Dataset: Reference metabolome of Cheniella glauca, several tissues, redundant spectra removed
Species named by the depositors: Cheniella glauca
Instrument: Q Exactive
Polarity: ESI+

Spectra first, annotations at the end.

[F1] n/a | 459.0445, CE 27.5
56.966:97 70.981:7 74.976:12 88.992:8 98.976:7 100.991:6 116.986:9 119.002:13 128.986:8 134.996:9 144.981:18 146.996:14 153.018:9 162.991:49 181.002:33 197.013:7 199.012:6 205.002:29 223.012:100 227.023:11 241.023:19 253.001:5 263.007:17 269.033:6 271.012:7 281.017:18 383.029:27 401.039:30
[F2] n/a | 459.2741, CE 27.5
55.055:71[C4H7+] 67.055:56[C5H7+] 79.055:60[C6H7+] 81.071:49[C6H9+] 83.086:31[C6H11+] 91.055:51[C7H7+] 93.070:25[C7H9+] 95.086:17[C7H11+] 97.102:60[C7H13+] 103.055:23[C8H7+] 105.070:41[C8H9+] 107.086:31[C8H11+] 117.070:56[C9H9+] 119.086:22[C9H11+] 125.096:46[C8H13O+] 129.070:35[C10H9+] 131.086:44[C10H11+] 145.065:24[C10H9O+] 155.086:19[C12H11+] 187.148:19[C14H19+] 189.112:31[C9H17O4+] 197.132:23[C15H17+] 215.143:100[C15H19O+] 227.127:36[C12H19O4+] 367.227:47[C24H31O3+] 385.238:28[C24H33O4+] 441.263:57[C27H37O5+] 459.273:95[C27H39O6+ (precursor)]
[F3] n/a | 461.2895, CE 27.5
55.055:28[C4H7+] 67.055:64[C5H7+] 69.071:17[C5H9+] 79.055:55[C6H7+] 81.034:63[C5H5O+] 81.071:66[C6H9+] 83.050:12[C5H7O+] 83.086:30[C6H11+] 91.055:52[C7H7+] 93.070:52[C7H9+] 95.050:41[C6H7O+] 95.086:20[C7H11+] 105.070:30[C8H9+] 107.049:13[C7H7O+] 107.086:30[C8H11+] 117.070:17[C9H9+] 119.086:19[C9H11+] 121.101:20[C9H13+] 129.070:18[C10H9+] 131.086:24[C10H11+] 133.101:14[C10H13+] 149.132:26[C11H17+] 157.102:12[C12H13+] 159.117:13[C12H15+] 193.122:23[C12H17O2+] 369.242:19[C24H33O3+] 443.279:21[C27H39O5+] 461.290:100[C27H41O6+ (precursor)]

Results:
F1 (459.0445): Unknown.
F2 (459.2741): The ion is C27H39O6+.
F3 (461.2895): The ion is C27H41O6+.
